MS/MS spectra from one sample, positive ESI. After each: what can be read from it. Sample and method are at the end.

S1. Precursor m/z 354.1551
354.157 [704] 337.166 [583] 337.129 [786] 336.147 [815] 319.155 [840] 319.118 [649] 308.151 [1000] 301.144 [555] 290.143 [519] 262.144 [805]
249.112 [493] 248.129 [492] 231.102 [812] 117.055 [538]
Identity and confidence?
Composition C17H24NO7+; not identified further. Eluted at 299 s.
Peak formulas, by exact mass: 117.055: C5H9O3+; 231.102: C14H15O3+; 248.129: C14H18NO3+; 249.112: C14H17O4+; 262.144: C15H20NO3+ (C2H4O4 lost); 308.151: C16H22NO5+ (CH2O2 lost); 319.118: C17H19O6+ (H2O + NH3 lost); 337.129: C17H21O7+ (NH3 lost); 354.157: C17H24NO7+ precursor

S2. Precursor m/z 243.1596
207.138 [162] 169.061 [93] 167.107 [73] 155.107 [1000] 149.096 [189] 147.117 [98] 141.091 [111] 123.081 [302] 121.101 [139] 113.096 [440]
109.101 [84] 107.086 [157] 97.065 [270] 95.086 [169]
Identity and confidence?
Ion C13H23O4+, likely [M+H]+ of C13H22O4; structure open. Eluted at 328 s.
Peak formulas, by exact mass: 95.086: C7H11+; 97.065: C6H9O+; 107.086: C8H11+; 109.101: C8H13+; 113.096: C7H13O+; 121.101: C9H13+; 123.081: C8H11O+; 141.091: C8H13O2+; 147.117: C11H15+ (C2H8O4 lost); 149.096: C10H13O+ (C3H10O3 lost); 155.107: C9H15O2+ (C4H8O2 lost); 167.107: C10H15O2+ (C3H8O2 lost); 207.138: C13H19O2+ (2 H2O lost)

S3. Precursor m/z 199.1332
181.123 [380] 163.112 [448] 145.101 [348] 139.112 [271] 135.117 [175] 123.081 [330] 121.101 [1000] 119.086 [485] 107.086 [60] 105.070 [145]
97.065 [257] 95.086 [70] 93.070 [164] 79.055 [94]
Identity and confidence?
Composition C11H19O3+; not identified further. Eluted at 362 s.
Peak formulas, by exact mass: 79.055: C6H7+; 93.070: C7H9+; 95.086: C7H11+; 97.065: C6H9O+; 105.070: C8H9+ (C3H10O3 lost); 107.086: C8H11+ (C3H8O3 lost); 119.086: C9H11+ (C2H8O3 lost); 121.101: C9H13+ (C2H6O3 lost); 123.081: C8H11O+ (C3H8O2 lost); 135.117: C10H15+ (CH2O2 + H2O lost); 139.112: C9H15O+ (C2H4O2 lost); 145.101: C11H13+ (3 H2O lost); 163.112: C11H15O+ (2 H2O lost); 181.123: C11H17O2+ (H2O lost)

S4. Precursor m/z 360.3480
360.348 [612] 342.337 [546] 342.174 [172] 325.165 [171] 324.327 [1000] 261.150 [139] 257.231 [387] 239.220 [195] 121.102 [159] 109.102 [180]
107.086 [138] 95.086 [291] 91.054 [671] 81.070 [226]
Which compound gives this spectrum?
Composition C21H46NO3+; not identified further. Eluted at 392 s.
Peak formulas, by exact mass: 81.070: C6H9+; 91.054: C7H7+; 95.086: C7H11+; 107.086: C8H11+; 109.102: C8H13+; 121.102: C9H13+; 324.327: C21H42NO+ (2 H2O lost); 342.337: C21H44NO2+ (H2O lost); 360.348: C21H46NO3+ precursor

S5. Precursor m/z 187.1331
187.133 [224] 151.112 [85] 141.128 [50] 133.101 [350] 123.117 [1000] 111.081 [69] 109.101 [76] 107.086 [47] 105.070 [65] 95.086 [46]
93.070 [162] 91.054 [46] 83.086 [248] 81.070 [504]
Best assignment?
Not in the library, but it fragments like 3-hydroxy-8-undecenoic acid (CCC=CCCCCC(O)CC(=O)O) offset by -14.0157 = -CH2. That gives C10H18O3 ([M+H]+). The link is tentative. Eluted at 381 s.
Peak formulas, by exact mass: 81.070: C6H9+; 83.086: C6H11+; 91.054: C7H7+ (C3H12O3 lost); 93.070: C7H9+ (C3H10O3 lost); 95.086: C7H11+ (C3H8O3 lost); 105.070: C8H9+ (C2H10O3 lost); 107.086: C8H11+ (C2H8O3 lost); 109.101: C8H13+ (C2H6O3 lost); 123.117: C9H15+ (CH2O2 + H2O lost); 133.101: C10H13+ (3 H2O lost); 141.128: C9H17O+ (CH2O2 lost); 151.112: C10H15O+ (2 H2O lost); 187.133: C10H19O3+ precursor

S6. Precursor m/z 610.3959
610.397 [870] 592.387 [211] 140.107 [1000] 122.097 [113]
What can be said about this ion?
Tentative composition C33H56NO9+. Eluted at 310 s.
Peak formulas, by exact mass: 122.097: C8H12N+; 140.107: C8H14NO+; 592.387: C33H54NO8+ (H2O lost); 610.397: C33H56NO9+ precursor

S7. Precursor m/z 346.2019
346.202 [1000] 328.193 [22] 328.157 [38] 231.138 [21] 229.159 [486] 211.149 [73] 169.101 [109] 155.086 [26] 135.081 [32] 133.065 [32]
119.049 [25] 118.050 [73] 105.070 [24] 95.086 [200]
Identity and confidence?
Composition C20H28NO4+; not identified further. Eluted at 389 s.
Peak formulas, by exact mass: 95.086: C7H11+; 105.070: C8H9+; 118.050: C4H8NO3+; 119.049: C8H7O+; 133.065: C9H9O+; 135.081: C9H11O+; 155.086: C12H11+; 169.101: C13H13+; 211.149: C16H19+; 229.159: C16H21O+; 231.138: C15H19O2+; 346.202: C20H28NO4+ precursor

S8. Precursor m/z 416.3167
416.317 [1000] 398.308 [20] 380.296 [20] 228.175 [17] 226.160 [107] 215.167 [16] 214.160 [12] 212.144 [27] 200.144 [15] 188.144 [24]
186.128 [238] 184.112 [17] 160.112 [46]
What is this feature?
Composition C26H42NO3+; not identified further. Eluted at 379 s.
Peak formulas, by exact mass: 160.112: C11H14N+; 184.112: C13H14N+; 186.128: C13H16N+; 188.144: C13H18N+; 200.144: C14H18N+; 212.144: C15H18N+; 214.160: C15H20N+; 226.160: C16H20N+; 228.175: C16H22N+; 380.296: C26H38NO+ (2 H2O lost); 416.317: C26H42NO3+ precursor

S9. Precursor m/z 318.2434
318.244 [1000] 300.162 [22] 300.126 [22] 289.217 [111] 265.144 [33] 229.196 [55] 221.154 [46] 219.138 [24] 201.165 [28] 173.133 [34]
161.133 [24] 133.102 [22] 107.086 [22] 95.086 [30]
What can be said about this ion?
Ion C20H32NO2+, likely [M+H]+ of C20H31NO2; structure open. Eluted at 330 s.
Peak formulas, by exact mass: 95.086: C7H11+; 107.086: C8H11+; 133.102: C10H13+; 161.133: C12H17+; 173.133: C13H17+; 201.165: C15H21+; 219.138: C14H19O2+ (C6H13N lost); 221.154: C14H21O2+ (C6H11N lost); 229.196: C17H25+ (C3H7NO2 lost); 289.217: C19H29O2+ (CH3N lost); 318.244: C20H32NO2+ precursor

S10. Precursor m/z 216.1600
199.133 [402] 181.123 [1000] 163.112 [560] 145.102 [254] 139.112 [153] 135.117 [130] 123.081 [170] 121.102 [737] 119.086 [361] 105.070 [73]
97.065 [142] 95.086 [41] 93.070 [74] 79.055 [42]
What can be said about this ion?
Ion C11H22NO3+, likely [M+NH4]+ of C11H18O3; structure open. Eluted at 364 s.
Structure candidates for C11H18O3 [M+NH4]+, most likely first: 5-(6-oxoheptyl)oxolan-2-one, CC(=O)CCCCCC1CCC(=O)O1: 30%; undecane-2,5,10-trione, CC(=O)CCCCC(=O)CCC(C)=O: 12%; CC(=O)CCCCC1OC(=O)CC1C (in silico): 4%; other: 54%
Peak formulas, by exact mass: 79.055: C6H7+; 93.070: C7H9+; 95.086: C7H11+; 97.065: C6H9O+; 105.070: C8H9+; 119.086: C9H11+ (C2H11NO3 lost); 121.102: C9H13+ (C2H9NO3 lost); 123.081: C8H11O+ (C3H11NO2 lost); 135.117: C10H15+ (CH7NO3 lost); 139.112: C9H15O+ (C2H7NO2 lost); 145.102: C11H13+ (H9NO3 lost); 163.112: C11H15O+ (2 H2O + NH3 lost); 181.123: C11H17O2+ (H2O + NH3 lost); 199.133: C11H19O3+ (NH3 lost)

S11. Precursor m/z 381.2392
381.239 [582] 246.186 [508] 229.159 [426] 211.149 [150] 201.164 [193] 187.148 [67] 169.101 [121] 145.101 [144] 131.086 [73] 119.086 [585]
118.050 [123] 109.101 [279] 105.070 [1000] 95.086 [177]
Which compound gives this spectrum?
C20H33N2O5+ fits the precursor and fragments; [M+H]+ of C20H32N2O5. Structure not assigned. Eluted at 323 s.
Peak formulas, by exact mass: 95.086: C7H11+; 105.070: C8H9+; 109.101: C8H13+; 118.050: C4H8NO3+; 119.086: C9H11+; 131.086: C10H11+; 145.101: C11H13+; 169.101: C13H13+; 187.148: C14H19+; 201.164: C15H21+; 229.159: C16H21O+; 246.186: C16H24NO+; 381.239: C20H33N2O5+ precursor

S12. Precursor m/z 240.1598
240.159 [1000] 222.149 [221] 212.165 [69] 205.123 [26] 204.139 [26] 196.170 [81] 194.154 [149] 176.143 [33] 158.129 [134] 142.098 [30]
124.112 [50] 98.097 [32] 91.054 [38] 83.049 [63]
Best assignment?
Composition C13H22NO3+; not identified further. Eluted at 374 s.
Peak formulas, by exact mass: 83.049: C5H7O+; 91.054: C7H7+; 98.097: C6H12N+; 124.112: C8H14N+; 176.143: C12H18N+ (CH2O2 + H2O lost); 194.154: C12H20NO+ (CH2O2 lost); 196.170: C12H22NO+ (CO2 lost); 204.139: C13H18NO+ (2 H2O lost); 205.123: C13H17O2+ (H2O + NH3 lost); 212.165: C12H22NO2+ (CO lost); 222.149: C13H20NO2+ (H2O lost); 240.159: C13H22NO3+ precursor

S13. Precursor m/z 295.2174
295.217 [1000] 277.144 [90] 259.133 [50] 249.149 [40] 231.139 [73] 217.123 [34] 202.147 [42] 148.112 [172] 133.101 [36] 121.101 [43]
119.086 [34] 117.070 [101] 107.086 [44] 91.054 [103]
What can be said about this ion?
Composition C20H27N2+; not identified further. Eluted at 412 s.
Peak formulas, by exact mass: 91.054: C7H7+; 107.086: C8H11+; 117.070: C9H9+; 119.086: C9H11+; 121.101: C9H13+; 133.101: C10H13+; 148.112: C10H14N+; 202.147: C13H18N2+•; 295.217: C20H27N2+ precursor

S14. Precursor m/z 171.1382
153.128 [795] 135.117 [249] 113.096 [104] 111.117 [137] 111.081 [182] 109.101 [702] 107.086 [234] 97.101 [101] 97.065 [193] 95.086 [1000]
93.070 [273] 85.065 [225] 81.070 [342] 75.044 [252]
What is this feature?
Ion C10H19O2+, likely [M+H]+ of C10H18O2; structure open. Eluted at 395 s.
Structure candidates for C10H18O2 [M+H]+, most likely first: 3-propan-2-ylheptane-2,6-dione, CC(=O)CCC(C(C)=O)C(C)C: 11%; delta-Decalactone, CCCCCC1CCCC(=O)O1: 8%; decane-2,9-dione, CC(=O)CCCCCCC(C)=O: 4%; other: 77%
Peak formulas, by exact mass: 75.044: C3H7O2+ (C7H12 lost); 81.070: C6H9+ (C4H10O2 lost); 85.065: C5H9O+ (C5H10O lost); 93.070: C7H9+ (C3H10O2 lost); 95.086: C7H11+ (C3H8O2 lost); 97.065: C6H9O+ (C4H10O lost); 97.101: C7H13+ (C3H6O2 lost); 107.086: C8H11+ (C2H8O2 lost); 109.101: C8H13+ (C2H6O2 lost); 111.081: C7H11O+ (C3H8O lost); 111.117: C8H15+ (C2H4O2 lost); 113.096: C7H13O+ (C3H6O lost); 135.117: C10H15+ (2 H2O lost); 153.128: C10H17O+ (H2O lost)

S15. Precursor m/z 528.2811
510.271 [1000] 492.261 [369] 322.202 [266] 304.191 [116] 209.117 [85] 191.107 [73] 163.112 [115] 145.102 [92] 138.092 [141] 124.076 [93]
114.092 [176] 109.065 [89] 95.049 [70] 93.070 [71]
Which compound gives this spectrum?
Composition C26H42NO10+; not identified further. Eluted at 324 s.
Peak formulas, by exact mass: 93.070: C7H9+; 95.049: C6H7O+; 109.065: C7H9O+; 114.092: C6H12NO+; 124.076: C7H10NO+; 138.092: C8H12NO+; 145.102: C11H13+; 163.112: C11H15O+; 191.107: C12H15O2+; 209.117: C12H17O3+; 304.191: C18H26NO3+; 322.202: C18H28NO4+; 492.261: C26H38NO8+ (2 H2O lost); 510.271: C26H40NO9+ (H2O lost)

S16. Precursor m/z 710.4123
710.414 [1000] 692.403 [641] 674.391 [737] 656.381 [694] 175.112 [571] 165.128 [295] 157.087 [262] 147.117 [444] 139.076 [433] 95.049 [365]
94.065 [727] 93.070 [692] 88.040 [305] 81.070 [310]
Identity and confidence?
Composition C37H60NO12+; not identified further. Eluted at 364 s.
Peak formulas, by exact mass: 81.070: C6H9+; 88.040: C3H6NO2+; 93.070: C7H9+; 94.065: C6H8N+; 95.049: C6H7O+; 139.076: C8H11O2+; 147.117: C11H15+; 157.087: C8H13O3+; 165.128: C11H17O+; 175.112: C12H15O+; 656.381: C37H54NO9+ (3 H2O lost); 674.391: C37H56NO10+ (2 H2O lost); 692.403: C37H58NO11+ (H2O lost); 710.414: C37H60NO12+ precursor

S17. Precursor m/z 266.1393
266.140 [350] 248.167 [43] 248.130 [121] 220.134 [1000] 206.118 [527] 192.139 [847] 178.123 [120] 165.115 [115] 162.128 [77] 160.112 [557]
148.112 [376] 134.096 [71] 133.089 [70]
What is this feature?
[M+H]+ of C14H19NO4; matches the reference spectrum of COCC(=O)N(c1c(C)cccc1C)C(C)C(=O)O. Eluted at 401 s.
Peak formulas, by exact mass: 134.096: C9H12N+; 148.112: C10H14N+; 160.112: C11H14N+; 162.128: C11H16N+; 165.115: C10H15NO+•; 178.123: C11H16NO+ (C3H4O3 lost); 192.139: C12H18NO+ (C2H2O3 lost); 206.118: C12H16NO2+ (C2H4O2 lost); 220.134: C13H18NO2+ (CH2O2 lost); 266.140: C14H20NO4+ precursor

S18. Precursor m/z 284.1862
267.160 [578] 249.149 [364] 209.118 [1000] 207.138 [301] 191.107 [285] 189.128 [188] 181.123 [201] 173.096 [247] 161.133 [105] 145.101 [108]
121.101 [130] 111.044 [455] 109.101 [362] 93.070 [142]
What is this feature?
Ion C15H26NO4+, likely [M+NH4]+ of C15H22O4; structure open. Eluted at 407 s.
Peak formulas, by exact mass: 93.070: C7H9+; 109.101: C8H13+; 111.044: C6H7O2+; 121.101: C9H13+; 145.101: C11H13+; 161.133: C12H17+; 173.096: C12H13O+; 181.123: C11H17O2+; 189.128: C13H17O+ (C2H9NO3 lost); 191.107: C12H15O2+ (C3H11NO2 lost); 207.138: C13H19O2+ (C2H7NO2 lost); 209.118: C12H17O3+ (C3H9NO lost); 249.149: C15H21O3+ (H2O + NH3 lost); 267.160: C15H23O4+ (NH3 lost)

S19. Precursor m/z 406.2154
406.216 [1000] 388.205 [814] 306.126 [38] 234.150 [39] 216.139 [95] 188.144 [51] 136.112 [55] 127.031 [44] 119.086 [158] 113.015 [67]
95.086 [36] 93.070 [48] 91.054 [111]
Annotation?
Ion C23H33ClNO3+, likely [M+H]+ of C23H32ClNO3; structure open. Eluted at 339 s.
Structure candidates for C23H32ClNO3 [M+H]+, most likely first: halichlorine, CC1C=CC(O)C=C(Cl)CCOC(=O)C2=CCC3CCCC4(CCCC14)N3C2: 19%; other: 81%
Peak formulas, by exact mass: 91.054: C7H7+; 93.070: C7H9+; 95.086: C7H11+; 113.015: C6H6Cl+; 119.086: C9H11+; 127.031: C7H8Cl+; 136.112: C9H14N+; 188.144: C13H18N+; 216.139: C14H18NO+; 234.150: C14H20NO2+; 306.126: C17H21ClNO2+; 388.205: C23H31ClNO2+ (H2O lost); 406.216: C23H33ClNO3+ precursor

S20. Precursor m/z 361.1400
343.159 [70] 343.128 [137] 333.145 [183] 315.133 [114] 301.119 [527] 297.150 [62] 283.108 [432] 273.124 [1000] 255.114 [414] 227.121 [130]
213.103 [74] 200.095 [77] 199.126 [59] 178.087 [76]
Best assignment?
Ion C18H21N2O6+, likely [M+H]+ of C18H20N2O6; structure open. Eluted at 328 s.
Structure candidates for C18H20N2O6 [M+H]+, most likely first: CC1=C(CCC(=O)O)C(=Cc2[nH]c(C=O)c(C)c2CCC(=O)O)NC1=O (in silico): 9%; Cc1c(-c2[nH]c(C=O)c(CCC(=O)O)c2C)[nH]c(C=O)c1CCC(=O)O (in silico): 3%; Cc1c(C=O)[nH]c(-c2[nH]c(C=O)c(C)c2CCC(=O)O)c1CCC(=O)O (in silico): 3%; other: 85%
Peak formulas, by exact mass: 178.087: C10H12NO2+; 213.103: C13H13N2O+; 255.114: C15H15N2O2+; 273.124: C15H17N2O3+ (C3H4O3 lost); 283.108: C16H15N2O3+ (C2H6O3 lost); 301.119: C16H17N2O4+ (C2H4O2 lost); 333.145: C17H21N2O5+ (CO lost)

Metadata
Source given for the study: environmental samples
Instrument: Q Exactive
Sample: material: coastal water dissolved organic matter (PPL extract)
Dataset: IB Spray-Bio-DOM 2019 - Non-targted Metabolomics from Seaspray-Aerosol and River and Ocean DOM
